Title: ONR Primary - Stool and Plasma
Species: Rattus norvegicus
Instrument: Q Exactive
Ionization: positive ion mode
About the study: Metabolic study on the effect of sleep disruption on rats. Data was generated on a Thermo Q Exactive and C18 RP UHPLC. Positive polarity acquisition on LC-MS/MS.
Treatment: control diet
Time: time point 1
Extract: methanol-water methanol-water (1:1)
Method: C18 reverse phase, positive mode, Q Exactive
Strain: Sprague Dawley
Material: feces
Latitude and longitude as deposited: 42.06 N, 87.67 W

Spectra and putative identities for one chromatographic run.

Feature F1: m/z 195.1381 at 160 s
57.071 0.03
79.055 0.11 [C6H7+]
81.071 0.03
83.050 0.03
93.070 0.17 [C7H9+]
95.086 0.03
107.086 0.08 [C8H11+ (loss of C4H8O2)]
125.060 0.08 [C7H9O2+ (loss of C5H10)]
133.101 0.09 [C10H13+ (loss of C2H6O2)]
135.044 0.03
135.117 1.00 [C10H15+ (loss of C2H4O2)]
136.120 0.05
139.075 0.04 [C8H11O2+ (loss of C4H8)]
149.132 0.07 [C11H17+ (loss of CH2O2)]
151.112 0.06 [C10H15O+ (loss of C2H4O)]
159.117 0.03
177.127 0.09 [C12H17O+ (loss of H2O)]
195.138 0.11 [C12H19O2+ precursor]
Result: The ion is C12H19O2+. Confidence 1.00.

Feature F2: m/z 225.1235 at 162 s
55.055 0.05 [C4H7+]
82.066 0.10 [C5H8N+]
83.050 0.04
84.081 0.02
101.060 0.08 [C5H9O2+]
113.071 0.05 [C5H9N2O+]
119.086 0.04 [C9H11+]
120.081 0.06 [C8H10N+]
126.055 0.07 [C6H8NO2+ (loss of C5H9NO)]
136.112 0.05 [C9H14N+ (loss of C2H3NO3)]
164.107 1.00 [C10H14NO+ (loss of CH3NO2)]
165.110 0.05
182.118 0.60 [C10H16NO2+ (loss of HNCO)]
183.121 0.02
190.086 0.23 [C11H12NO2+ (loss of H2O + NH3)]
207.113 0.02
208.097 0.13 [C11H14NO3+ (loss of NH3)]
225.123 0.10 [C11H17N2O3+ precursor]
Result: Likely formula C11H16N2O3 ([M+H]+, ion C11H17N2O3+). Confidence 0.86.

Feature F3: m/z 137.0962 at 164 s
55.055 0.02 [C4H7+ (loss of C5H6O)]
55.935 0.06
67.055 0.09 [C5H7+ (loss of C4H6O)]
79.055 0.02 [C6H7+ (loss of C3H6O)]
81.070 0.03 [C6H9+ (loss of C3H4O)]
88.969 0.02
91.055 0.26 [C7H7+ (loss of C2H6O)]
93.070 0.08 [C7H9+ (loss of C2H4O)]
95.050 0.03 [C6H7O+ (loss of C3H6)]
95.086 0.04 [C7H11+ (loss of C2H2O)]
96.045 0.02
109.065 0.03 [C7H9O+ (loss of C2H4)]
109.102 0.07 [C8H13+ (loss of CO)]
114.971 0.03
119.050 0.02
119.086 0.25 [C9H11+ (loss of H2O)]
128.951 0.07
137.096 1.00 [C9H13O+ precursor]
Result: The ion is C9H13O+. Confidence 1.00.

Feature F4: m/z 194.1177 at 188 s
55.055 0.02
58.066 0.16 [C3H8N+]
83.050 0.02
87.893 0.01
94.066 0.05 [C6H8N+]
101.060 0.03 [C5H9O2+ (loss of C6H7N)]
105.070 0.02
107.049 0.03 [C7H7O+ (loss of C4H9NO)]
119.086 0.01
125.060 0.02
133.101 0.02
135.044 0.53 [C8H7O2+ (loss of C3H9N)]
135.116 0.01
138.066 0.01
147.117 0.02
153.054 0.04
175.111 0.01
194.117 1.00 [C11H16NO2+ precursor]
Result: The ion is C11H16NO2+. Confidence 1.00.
Structure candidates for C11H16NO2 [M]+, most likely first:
  (4-carboxyphenyl)methyl-trimethylazanium, C[N+](C)(C)Cc1ccc(C(=O)O)cc1, p=18%
  (3-carboxyphenyl)methyl-trimethylazanium, C[N+](C)(C)Cc1cccc(C(=O)O)c1, p=4%
  not listed, p=78%

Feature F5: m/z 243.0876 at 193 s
172.087 0.18 [C10H10N3+ (loss of C2HNO2)]
173.090 0.01
174.103 0.01
190.097 0.01
198.066 0.02 [C11H8N3O+ (loss of CH3NO)]
200.082 0.03 [C11H10N3O+ (loss of HNCO)]
216.077 0.15 [C11H10N3O2+ (loss of HCN)]
217.080 0.01
218.092 0.01
243.088 1.00 [C12H11N4O2+ precursor]
Result: Putatively lumichrome (C12H10N4O2, [M+H]+): Cc1cc2nc3nc(O)nc(O)c3nc2cc1C

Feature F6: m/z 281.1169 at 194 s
107.049 0.90 [C7H7O+]
133.065 0.26 [C9H9O+]
145.065 0.18 [C10H9O+]
159.080 0.04 [C11H11O+]
161.060 0.26 [C10H9O2+]
175.075 0.05 [C11H11O2+]
180.066 0.02
187.075 0.31 [C12H11O2+ (loss of C6H6O)]
221.095 0.03
224.128 0.03
235.111 0.03
237.090 0.03
239.106 0.11 [C16H15O2+ (loss of C2H2O)]
252.123 0.04
253.123 0.03
263.107 0.31 [C18H15O2+ (loss of H2O)]
264.109 0.03
281.117 1.00 [C18H17O3+ precursor]
Result: The ion is C18H17O3+. Confidence 1.00.

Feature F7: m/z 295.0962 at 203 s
107.049 0.02 [C7H7O+]
173.060 0.01
197.096 0.01
201.054 0.01
207.080 0.02 [C15H11O+ (loss of C3H4O3)]
211.075 0.01
221.096 0.12 [C16H13O+ (loss of C2H2O3)]
222.099 0.01
225.091 0.10 [C15H13O2+ (loss of C3H2O2)]
239.107 0.01
249.091 0.19 [C17H13O2+ (loss of CH2O2)]
250.094 0.01
253.086 0.09 [C16H13O3+ (loss of C2H2O)]
254.089 0.01
267.101 0.41 [C17H15O3+ (loss of CO)]
268.105 0.03
277.086 0.07 [C18H13O3+ (loss of H2O)]
295.096 1.00 [C18H15O4+ precursor]
Result: The ion is C18H15O4+. Confidence 1.00.

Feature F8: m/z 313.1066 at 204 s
107.049 0.29 [C7H7O+]
145.065 0.03
173.060 0.04
207.080 0.03
221.096 0.11 [C16H13O+ (loss of C2H4O4)]
225.091 0.15 [C15H13O2+ (loss of C3H4O3)]
231.080 0.06 [C17H11O+ (loss of CH6O4)]
249.091 0.26 [C17H13O2+ (loss of CH2O2 + H2O)]
253.086 0.30 [C16H13O3+ (loss of C2H4O2)]
254.090 0.03
259.075 0.05 [C18H11O2+ (loss of 3 H2O)]
267.101 0.35 [C17H15O3+ (loss of CH2O2)]
268.104 0.03
277.086 0.31 [C18H13O3+ (loss of 2 H2O)]
278.089 0.03
295.096 1.00 [C18H15O4+ (loss of H2O)]
296.100 0.10
313.107 0.41 [C18H17O5+ precursor]
Result: Likely formula C18H16O5 ([M+H]+, ion C18H17O5+). Confidence 0.89.

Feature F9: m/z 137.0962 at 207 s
55.055 0.07 [C4H7+ (loss of C5H6O)]
55.935 0.32
67.055 0.64 [C5H7+ (loss of C4H6O)]
69.034 0.07 [C4H5O+ (loss of C5H8)]
79.055 0.09 [C6H7+ (loss of C3H6O)]
81.070 0.29 [C6H9+ (loss of C3H4O)]
91.055 0.24 [C7H7+ (loss of C2H6O)]
93.070 0.19 [C7H9+ (loss of C2H4O)]
95.050 0.15 [C6H7O+ (loss of C3H6)]
95.086 0.26 [C7H11+ (loss of C2H2O)]
107.086 0.07 [C8H11+ (loss of CH2O)]
109.065 0.11 [C7H9O+ (loss of C2H4)]
109.102 0.58 [C8H13+ (loss of CO)]
114.972 0.13
119.086 0.17 [C9H11+ (loss of H2O)]
122.037 0.07
128.951 0.38
137.096 1.00 [C9H13O+ precursor]
Result: The ion is C9H13O+. Confidence 1.00.

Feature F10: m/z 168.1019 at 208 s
55.019 0.16 [C3H3O+]
55.055 0.11 [C4H7+]
68.050 0.11 [C4H6N+]
69.070 0.10 [C5H9+ (loss of C4H5NO2)]
84.960 0.21
93.070 0.08 [C7H9+ (loss of C2H5NO2)]
95.086 0.14 [C7H11+ (loss of C2H3NO2)]
101.060 0.09 [C5H9O2+ (loss of C4H5N)]
102.971 0.07
106.066 0.12 [C7H8N+ (loss of C2H6O2)]
107.086 0.10 [C8H11+ (loss of CH3NO2)]
108.081 0.95 [C7H10N+ (loss of C2H4O2)]
109.065 0.14 [C7H9O+ (loss of C2H5NO)]
116.966 0.07
120.981 0.09
122.096 0.06 [C8H12N+ (loss of CH2O2)]
150.091 1.00 [C9H12NO+ (loss of H2O)]
168.102 0.40 [C9H14NO2+ precursor]
Result: Likely formula C9H13NO2 ([M+H]+, ion C9H14NO2+). Confidence 0.94.
Structure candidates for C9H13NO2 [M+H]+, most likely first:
  5-pyrrol-1-ylpentanoic acid, O=C(O)CCCCn1cccc1, p=13%
  4-(1H-pyrrol-3-yl)pentanoic acid, CC(CCC(=O)O)c1cc[nH]c1, p=3%
  not listed, p=84%

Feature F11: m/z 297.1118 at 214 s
105.070 0.03 [C8H9+]
107.049 0.05 [C7H7O+]
121.065 0.01 [C8H9O+]
123.044 0.04 [C7H7O2+]
133.065 1.00 [C9H9O+]
134.068 0.04
137.059 0.01 [C8H9O2+]
145.065 0.02 [C10H9O+]
149.060 0.39 [C9H9O2+]
150.063 0.02
165.055 0.13 [C9H9O3+]
233.095 0.02 [C17H13O+ (loss of CH2O2 + H2O)]
251.107 0.01 [C17H15O2+ (loss of CH2O2)]
261.091 0.02 [C18H13O2+ (loss of 2 H2O)]
264.078 0.02
279.101 0.11 [C18H15O3+ (loss of H2O)]
297.112 0.30 [C18H17O4+ precursor]
Result: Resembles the [M+H-H2O]+ spectrum of Enterolactone (O=C1OCC(Cc2cccc(O)c2)C1Cc1cccc(O)c1, m/z 281.1172); the precursor differs by +O. 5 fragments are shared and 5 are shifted. Ion formula C18H17O4+. Likely change: an extra oxygen (hydroxylated or oxidized form). The formula is firmer than the structure.

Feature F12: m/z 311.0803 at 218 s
65.039 0.01 [C5H5+]
68.050 0.02
92.050 0.18 [C6H6N+]
108.045 0.32 [C6H6NO+]
110.060 0.02 [C6H8NO+]
127.050 0.02 [C5H7N2O2+]
154.061 0.03 [C6H8N3O2+]
155.069 0.05
156.011 0.60 [C6H6NO2S+]
156.077 0.86 [C6H10N3O2+]
157.015 0.02
157.081 0.03
173.058 0.03
218.023 0.11 [C6H8N3O4S+ (loss of C6H7N)]
230.080 0.03
236.033 0.05
245.103 0.15 [C12H13N4O2+ (loss of H2O2S)]
311.081 1.00 [C12H15N4O4S+ precursor]
Result: Level 2: Sulfadimethoxine | C12H14N4O4S | [M+H]+ | COc1cc(NS(=O)(=O)c2ccc(N)cc2)nc(OC)n1 The isomer Sulfadoxine (COc1ncnc(NS(=O)(=O)c2ccc(N)cc2)c1OC) fits about as well.

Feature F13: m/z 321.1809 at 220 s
55.055 0.11 [C4H7+]
83.086 0.26 [C6H11+]
108.081 0.60 [C7H10N+]
126.091 0.51 [C7H12NO+]
134.096 0.05 [C9H12N+]
136.076 0.21 [C8H10NO+]
150.091 0.91 [C9H12NO+]
168.102 1.00 [C9H14NO2+]
169.105 0.04
178.086 0.66 [C10H12NO2+]
179.089 0.04
196.097 0.32 [C10H14NO3+]
233.165 0.05 [C14H21N2O+ (loss of C3H4O3)]
261.160 0.06 [C15H21N2O2+ (loss of C2H4O2)]
275.175 0.39 [C16H23N2O2+ (loss of CH2O2)]
293.186 0.10 [C16H25N2O3+ (loss of CO)]
303.170 0.30 [C17H23N2O3+ (loss of H2O)]
321.178 0.11 [C17H25N2O4+ precursor]
Result: Likely formula C17H24N2O4 ([M+H]+, ion C17H25N2O4+). Confidence 0.92.

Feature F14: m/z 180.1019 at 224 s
56.966 0.03
80.050 0.03 [C5H6N+]
93.071 0.02 [C7H9+ (loss of C3H5NO2)]
95.086 0.01 [C7H11+ (loss of C3H3NO2)]
101.060 0.02 [C5H9O2+ (loss of C5H5N)]
110.097 0.02 [C7H12N+ (loss of C3H2O2)]
116.972 0.01
120.081 0.11 [C8H10N+ (loss of C2H4O2)]
121.089 0.06 [C8H11N+•]
134.097 0.02 [C9H12N+ (loss of CH2O2)]
135.080 0.01 [C9H11O+ (loss of CH3NO)]
136.112 0.03 [C9H14N+ (loss of CO2)]
138.092 0.16 [C8H12NO+ (loss of C2H2O)]
140.068 0.02
152.107 0.02 [C9H14NO+ (loss of CO)]
162.092 0.07 [C10H12NO+ (loss of H2O)]
174.985 0.02
180.102 1.00 [C10H14NO2+ precursor]
Result: The ion is C10H14NO2+. Confidence 0.99.

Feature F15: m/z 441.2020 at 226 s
72.081 0.02
89.108 0.02
117.034 0.01 [C8H5O+]
145.028 0.22 [C9H5O2+]
177.055 1.00 [C10H9O3+ feruloyl acylium]
178.058 0.05
188.071 0.01
248.128 0.04 [C14H18NO3+ from *CCCCNC(=O)C=Cc1ccc(O)c(OC)c1]
265.155 0.24 [C14H21N2O3+ from *NCCCCNC(=O)C=Cc1ccc(O)c(OC)c1]
266.157 0.02
291.134 0.01 [C15H19N2O4+ from *C(=O)NCCCCNC(=O)C=Cc1ccc(O)c(OC)c1]
441.198 0.01 [C24H29N2O6+ precursor]
Result: Neutral formula C24H28N2O6 ([M+H]+); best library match Diferuloyl putrescine, SMILES COc1cc(C=CC(=O)NCCCCNC(=O)C=Cc2ccc(O)c(OC)c2)ccc1O.

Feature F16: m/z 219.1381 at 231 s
67.055 0.08 [C5H7+]
79.055 0.08 [C6H7+]
81.070 0.33 [C6H9+]
91.055 0.06 [C7H7+]
93.071 0.16 [C7H9+]
95.086 0.15 [C7H11+]
97.065 0.03
105.070 0.07 [C8H9+]
107.086 0.06 [C8H11+]
109.065 0.05 [C7H9O+]
117.070 0.04 [C9H9+]
131.086 0.16 [C10H11+ (loss of C4H8O2)]
145.101 0.21 [C11H13+ (loss of C3H6O2)]
173.133 1.00 [C13H17+ (loss of CH2O2)]
183.116 0.04
191.145 0.04
201.126 0.07
219.138 0.60 [C14H19O2+ precursor]
Result: Likely formula C14H18O2 ([M+H]+, ion C14H19O2+). Confidence 0.97.

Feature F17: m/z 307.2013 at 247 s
55.055 0.02
83.086 0.05 [C6H11+]
122.097 0.35 [C8H12N+]
123.100 0.01
126.092 0.08 [C7H12NO+]
164.107 0.10 [C10H14NO+]
182.118 1.00 [C10H16NO2+]
183.121 0.05
247.180 0.18 [C15H23N2O+ (loss of C2H4O2)]
248.184 0.02
289.191 0.02
307.201 0.09 [C17H27N2O3+ precursor]
Result: Ion formula probably C17H27N2O3+. Confidence 0.51.

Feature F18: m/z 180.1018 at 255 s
56.966 0.04
80.050 0.02 [C5H6N+]
83.050 0.03 [C5H7O+ (loss of C5H7NO)]
101.060 0.03 [C5H9O2+ (loss of C5H5N)]
110.097 0.02 [C7H12N+ (loss of C3H2O2)]
120.081 0.10 [C8H10N+ (loss of C2H4O2)]
121.089 0.08 [C8H11N+•]
126.938 0.02
134.013 0.03
134.097 0.02 [C9H12N+ (loss of CH2O2)]
136.112 0.02 [C9H14N+ (loss of CO2)]
137.059 0.03 [C8H9O2+ (loss of C2H5N)]
138.091 0.14 [C8H12NO+ (loss of C2H2O)]
140.068 0.03
162.091 0.04 [C10H12NO+ (loss of H2O)]
174.985 0.03
178.046 0.03
180.102 1.00 [C10H14NO2+ precursor]
Result: The ion is C10H14NO2+. Confidence 0.99.

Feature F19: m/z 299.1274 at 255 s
105.070 0.04 [C8H9+]
107.049 0.78 [C7H7O+ from *Cc1cccc(O)c1]
108.053 0.03
121.065 0.05 [C8H9O+]
133.065 1.00 [C9H9O+]
134.068 0.04
135.044 0.02 [C8H7O2+]
145.065 0.08 [C10H9O+]
149.060 0.08 [C9H9O2+]
159.080 0.06 [C11H11O+]
161.060 0.03 [C10H9O2+]
235.112 0.07 [C17H15O+ (loss of CH2O2 + H2O)]
245.096 0.09 [C18H13O+ (loss of 3 H2O)]
248.083 0.03
263.106 0.23 [C18H15O2+ (loss of 2 H2O)]
264.110 0.03
281.117 0.15 [C18H17O3+ (loss of H2O)]
299.127 0.09 [C18H19O4+ precursor]
Result: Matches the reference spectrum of Enterolactone. Formula C18H18O4, ion [M+H]+, structure O=C1OCC(Cc2cccc(O)c2)C1Cc1cccc(O)c1. Class: Lignans, neolignans and related compounds / Furanoid lignans.

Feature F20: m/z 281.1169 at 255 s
105.070 0.04 [C8H9+]
107.050 0.06 [C7H7O+]
131.050 0.01
133.065 1.00 [C9H9O+]
134.068 0.04
135.044 0.01
149.060 0.10 [C9H9O2+]
217.101 0.01
235.112 0.03
245.096 0.07 [C18H13O+ (loss of 2 H2O)]
248.083 0.02
263.107 0.18 [C18H15O2+ (loss of H2O)]
264.110 0.02
281.117 0.24 [C18H17O3+ precursor]
Result: The ion is C18H17O3+. Likely class: Furanoid lignans. Confidence 0.98.

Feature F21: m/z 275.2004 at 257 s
67.055 0.13 [C5H7+]
79.055 0.10 [C6H7+]
81.070 0.13 [C6H9+]
91.055 0.18 [C7H7+]
95.086 0.13 [C7H11+]
105.070 0.13 [C8H9+]
107.086 0.11 [C8H11+]
119.086 0.28 [C9H11+]
121.101 0.13 [C9H13+]
131.086 0.10 [C10H11+]
133.101 0.27 [C10H13+]
145.101 0.12 [C11H13+]
147.117 0.21 [C11H15+]
149.096 0.09 [C10H13O+]
161.133 0.09 [C12H17+]
173.133 0.08 [C13H17+]
257.190 0.11 [C18H25O+ (loss of H2O)]
275.200 1.00 [C18H27O2+ precursor]
Result: The ion is C18H27O2+. Likely class: Fatty Acyls. Confidence 1.00.

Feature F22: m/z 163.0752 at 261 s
72.938 0.06
81.070 0.03
90.948 0.03
95.050 0.03
100.025 0.03
105.034 1.00 [C7H5O+ (loss of C3H6O)]
106.037 0.04
107.049 0.04
107.086 0.08 [C8H11+ (loss of C2O2)]
113.964 0.26
116.966 0.06
130.076 0.03
131.049 0.09 [C9H7O+ (loss of CH4O)]
131.974 0.13
139.982 0.15
140.030 0.07
145.101 0.04
163.075 0.38 [C10H11O2+ precursor]
Result: The ion is C10H11O2+. Confidence 0.94.
Structure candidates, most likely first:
  3-hydroxypropyl benzoate, O=C(OCCCO)c1ccccc1 as [M+H-H2O]+, p=5%
  Benzoylacetone, CC(=O)CC(=O)c1ccccc1 as [M+H]+, p=5%
  Allyl benzoate, C=CCOC(=O)c1ccccc1 as [M+H]+, p=4%
  not listed, p=86%

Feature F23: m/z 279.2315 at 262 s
67.055 0.53 [C5H7+]
69.071 0.23 [C5H9+]
79.055 0.13 [C6H7+]
81.070 0.83 [C6H9+]
83.086 0.14 [C6H11+]
93.070 0.20 [C7H9+]
95.086 0.79 [C7H11+]
107.086 0.20 [C8H11+]
109.101 0.51 [C8H13+]
121.101 0.25 [C9H13+]
123.117 0.26 [C9H15+]
135.117 0.24 [C10H15+]
147.117 0.16 [C11H15+]
149.132 0.16 [C11H17+]
173.132 0.13
243.211 0.12 [C18H27+ (loss of 2 H2O)]
261.222 0.35 [C18H29O+ (loss of H2O)]
279.232 1.00 [C18H31O2+ precursor]
Result: The ion is C18H31O2+. Confidence 1.00.

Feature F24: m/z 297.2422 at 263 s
55.055 0.12 [C4H7+]
67.055 0.29 [C5H7+]
69.071 0.19 [C5H9+]
81.070 0.62 [C6H9+]
83.086 0.11 [C6H11+]
93.070 0.15 [C7H9+]
95.086 0.55 [C7H11+]
97.102 0.13 [C7H13+]
107.086 0.19 [C8H11+]
109.102 0.41 [C8H13+]
121.101 0.18 [C9H13+]
123.117 0.19 [C9H15+]
135.117 0.20 [C10H15+]
243.212 0.12 [C18H27+ (loss of 3 H2O)]
261.221 0.28 [C18H29O+ (loss of 2 H2O)]
279.232 1.00 [C18H31O2+ (loss of H2O)]
280.234 0.11
297.243 0.13 [C18H33O3+ precursor]
Result: The ion is C18H33O3+. Confidence 1.00.

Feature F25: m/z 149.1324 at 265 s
55.055 0.03 [C4H7+ (loss of C7H10)]
67.055 0.07 [C5H7+ (loss of C6H10)]
67.936 0.03
69.071 0.10 [C5H9+ (loss of C6H8)]
79.055 0.14 [C6H7+ (loss of C5H10)]
81.070 0.29 [C6H9+ (loss of C5H8)]
83.086 0.02
91.055 0.05 [C7H7+ (loss of C4H10)]
93.070 0.64 [C7H9+ (loss of C4H8)]
94.074 0.02
95.086 0.04 [C7H11+ (loss of C4H6)]
105.070 0.02
107.086 0.53 [C8H11+ (loss of C3H6)]
108.089 0.02
121.029 0.02
121.065 0.15
121.101 0.30 [C9H13+ (loss of C2H4)]
149.132 1.00 [C11H17+ precursor]
Result: The ion is C11H17+. Confidence 1.00.

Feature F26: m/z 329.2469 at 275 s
81.070 0.18 [C6H9+]
95.086 0.14 [C7H11+]
107.086 0.18 [C8H11+]
109.102 0.20 [C8H13+]
119.086 0.24 [C9H11+]
121.101 0.23 [C9H13+]
133.101 0.23 [C10H13+]
135.117 0.30 [C10H15+]
145.101 0.24 [C11H13+]
147.117 0.39 [C11H15+]
149.132 0.15 [C11H17+]
159.117 0.19 [C12H15+]
161.132 0.63 [C12H17+]
173.132 0.32 [C13H17+]
175.148 0.28 [C13H19+]
193.122 0.24 [C12H17O2+]
255.210 1.00 [C19H27+ (loss of C3H6O2)]
329.247 0.93 [C22H33O2+ precursor]
Result: The ion is C22H33O2+. Likely class: Steroids and steroid derivatives. Confidence 1.00.

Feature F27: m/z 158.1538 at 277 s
55.935 0.01
57.071 0.10 [C4H9+]
97.008 0.01
102.092 0.40 [C5H12NO+ (loss of C4H8)]
103.095 0.01
116.107 0.01
117.960 0.01
125.003 0.02
128.951 0.01
131.086 0.01
135.946 0.01
146.962 0.01
158.154 1.00 [C9H20NO+ precursor]
Result: Likely formula C9H19NO ([M+H]+, ion C9H20NO+). Confidence 0.98.

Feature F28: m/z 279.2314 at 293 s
67.055 0.66 [C5H7+]
69.070 0.09 [C5H9+]
79.055 0.07 [C6H7+]
81.070 1.00 [C6H9+]
93.070 0.09 [C7H9+]
95.086 0.96 [C7H11+]
107.086 0.13 [C8H11+]
109.101 0.37 [C8H13+]
119.086 0.09 [C9H11+]
121.101 0.10 [C9H13+]
123.117 0.24 [C9H15+]
131.086 0.09 [C10H11+]
137.132 0.17 [C10H17+]
149.132 0.08 [C11H17+]
151.148 0.08 [C11H19+]
159.117 0.09
173.132 0.11
279.231 0.38 [C18H31O2+ precursor]
Result: The ion is C18H31O2+. Likely class: Fatty Acyls. Confidence 1.00.

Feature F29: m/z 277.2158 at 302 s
55.055 0.06 [C4H7+]
67.055 0.27 [C5H7+]
79.055 0.21 [C6H7+]
81.070 0.36 [C6H9+]
93.070 0.54 [C7H9+]
95.086 0.21 [C7H11+]
107.086 0.36 [C8H11+]
109.101 0.11 [C8H13+]
121.101 0.89 [C9H13+]
122.104 0.09
123.044 0.12 [C7H7O2+]
135.117 0.51 [C10H15+]
137.060 0.15 [C8H9O2+]
145.101 0.07 [C11H13+]
147.117 0.08 [C11H15+]
149.133 0.14 [C11H17+]
175.148 0.06 [C13H19+]
277.216 1.00 [C18H29O2+ precursor]
Result: The ion is C18H29O2+. Likely class: Fatty Acyls. Confidence 1.00.
